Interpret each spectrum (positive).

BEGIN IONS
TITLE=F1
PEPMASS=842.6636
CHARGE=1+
842.6630 100 precursor
185.0776 2
184.0727 79 C5H15NO4P+
END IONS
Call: C48H93NO8P+; most likely C48H92NO8P as [M+H]+. No structure assigned. Class: Glycerophospholipids. Confidence 1.00. RT 1047 s.

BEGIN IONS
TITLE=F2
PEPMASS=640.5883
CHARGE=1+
606.5532 13
605.5497 100 C39H73O4+ loss of H2O + NH3
342.3076 4
341.3037 60 C21H41O3+
340.2900 3
339.2885 56 C21H39O3+
265.2521 2
97.1011 2
95.0852 2
83.0853 1
END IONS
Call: diacylglycerol; DG 18:0_18:1; C39H74O5; [M+NH4]+. RT 1052 s.

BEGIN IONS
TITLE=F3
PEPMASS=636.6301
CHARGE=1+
619.6207 11
618.6182 87 C41H80NO2+ loss of H2O
601.6094 2
600.6070 14 C41H78NO+ loss of 2 H2O
588.6061 4 C40H78NO+ loss of CH4O2
282.2778 15 C18H36NO+
265.2706 5
264.2679 100 C18H34N+
252.2676 6 C17H34N+
250.2516 2
END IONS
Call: Fragments are those of a ceramide. Mass fits Cer 18:1;O2/23:0, C41H81NO3, as [M+H]+. Double-bond positions are not determined. RT 1055 s.

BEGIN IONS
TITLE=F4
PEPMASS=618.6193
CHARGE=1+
618.6170 63 precursor
600.6058 12 C41H78NO+ loss of H2O
588.6049 4
282.2776 14 C18H36NO+
268.2612 3
265.2708 5
264.2673 100 C18H34N+
252.2668 6 C17H34N+
250.2517 15 C17H32N+
60.0446 3
END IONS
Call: Ion formula C41H80NO2+; adduct and structure open. Confidence 1.00. Possibly an in-source product of F3. RT 1057 s.

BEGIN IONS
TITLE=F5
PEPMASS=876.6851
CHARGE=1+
876.6801 100 precursor
853.6451 4
817.6005 4
809.6356 3 C48H90O7P+ loss of C4H5N
808.5799 10
613.4778 3
561.4532 3
547.4735 2
285.2402 2
184.0723 63 C5H15NO4P+
END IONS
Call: ether phosphatidylcholine; PC O-44:6; C52H94NO7P; [M+H]+. RT 1065 s.

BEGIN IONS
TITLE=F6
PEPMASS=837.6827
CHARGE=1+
837.6814 100 precursor
779.6098 2
778.6064 14 C44H86NNaO6P+ loss of C3H9N
654.6145 4
146.9812 1
86.0964 3 C5H12N+
END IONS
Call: C47H95N2NaO6P+; most likely C47H95N2O6P as [M+Na]+. No structure assigned. Confidence 0.92. RT 1066 s.

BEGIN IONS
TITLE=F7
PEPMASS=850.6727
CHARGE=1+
850.6689 100 precursor
791.6026 2
782.5628 2
526.3240 1
185.0748 2
184.0723 73 C5H15NO4P+
104.1051 1
86.0981 1
END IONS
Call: Lipid: PC O-42:5 (C50H92NO7P, [M+H]+). RT 1069 s.

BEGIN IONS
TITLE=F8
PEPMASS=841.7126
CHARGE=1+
841.7110 62 precursor
833.6445 3
823.6849 2
812.6252 2
714.5175 2
526.8433 4
526.3399 11
184.0726 100 C5H15NO4P+
104.1061 2
98.9816 2
END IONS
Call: SM 44:2;O2, C49H97N2O6P, [M+H]+; sphingomyelin by its class-specific fragments. RT 1076 s.

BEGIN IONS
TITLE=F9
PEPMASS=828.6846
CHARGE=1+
828.6826 97 precursor
769.4867 3
678.5551 2
645.4769 1
638.0181 2
623.4802 2
466.3596 2
185.0736 7
184.0724 100 C5H15NO4P+
100.1113 2
END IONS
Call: [M+H]+ of PC O-40:2, C48H94NO7P (rule-based lipid annotation). Only the total of carbons and double bonds is known. RT 1086 s.

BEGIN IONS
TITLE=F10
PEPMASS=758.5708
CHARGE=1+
758.5703 92 precursor
719.7864 2
559.0598 1
185.0759 3
184.0725 100 C5H15NO4P+
89.0609 2
END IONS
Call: Lipid: PC 34:2 (C42H80NO8P, [M+H]+). RT 1090 s.

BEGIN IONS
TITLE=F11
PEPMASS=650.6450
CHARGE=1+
650.6403 8 precursor
633.6361 12
632.6326 87 C42H82NO2+ loss of H2O
614.6249 14 C42H80NO+ loss of 2 H2O
602.6223 3
292.2983 5 C20H38N+
282.2785 11 C18H36NO+
278.2823 3
264.2678 100 C18H34N+
252.2704 4
END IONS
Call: [M+H]+ of Cer 18:1;O2/24:0, C42H83NO3 (rule-based lipid annotation). Double-bond positions are not determined. RT 1098 s.

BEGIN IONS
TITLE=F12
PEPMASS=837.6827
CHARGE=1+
837.6797 100 precursor
828.5347 1
779.6085 2
778.6071 15 C44H86NNaO6P+ loss of C3H9N
654.6155 4
358.0627 1
357.0657 1
356.0644 1
221.0819 1
86.0966 2 C5H12N+
END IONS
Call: C47H95N2NaO6P+; most likely C47H95N2O6P as [M+Na]+. No structure assigned. Confidence 0.90. RT 1100 s.

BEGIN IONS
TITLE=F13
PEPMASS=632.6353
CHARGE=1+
632.6324 57 precursor
615.6246 2
614.6213 11 C42H80NO+ loss of H2O
602.6216 3
368.3862 2
282.2776 14 C18H36NO+
265.2708 6
264.2677 100 C18H34N+
252.2677 7 C17H34N+
60.0444 2
END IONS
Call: Fragments are those of a ceramide. Mass fits Cer 18:1;O2/24:0, C42H83NO3, as [M+H-H2O]+. Double-bond positions are not determined. RT 1108 s.

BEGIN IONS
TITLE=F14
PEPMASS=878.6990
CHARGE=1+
878.6974 100 precursor
843.7020 1
819.5977 1
615.5010 1
587.4656 1
561.4441 1
549.4932 1
184.0727 62 C5H15NO4P+
86.0965 1
END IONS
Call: ether phosphatidylcholine; PC O-44:5; C52H96NO7P; [M+H]+. RT 1126 s.

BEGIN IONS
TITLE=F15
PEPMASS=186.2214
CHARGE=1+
186.2201 100 precursor
130.1584 43 C8H20N+ loss of C4H8
128.1432 3 C8H18N+ loss of C4H10
84.9596 3
74.0965 19 C4H12N+
72.0811 12 C4H10N+
57.0697 42 C4H9+
51.9405 3
41.0390 26 C3H5+
40.0309 3
END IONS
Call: Ion formula C12H28N+; adduct and structure open. Class: Organonitrogen compounds. Confidence 1.00. RT 1142 s.

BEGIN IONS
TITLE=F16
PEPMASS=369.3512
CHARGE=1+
369.3497 100 precursor
203.1793 27 C15H23+
175.1476 27 C13H19+
161.1316 55 C12H17+
147.1160 91 C11H15+
135.1168 50 C10H15+
123.1164 24 C9H15+
109.1010 32 C8H13+
95.0851 33 C7H11+
81.0698 28 C6H9+
END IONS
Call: Ion formula C27H45+; adduct and structure open. Class: Steroids and steroid derivatives. Confidence 1.00. RT 1200 s.

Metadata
Organism or sample type: Homo sapiens
Acquired on: 6545 Q-TOF LC/MS
Data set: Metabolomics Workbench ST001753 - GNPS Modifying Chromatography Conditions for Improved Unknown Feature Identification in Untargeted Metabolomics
Tags: GNPS
Accession: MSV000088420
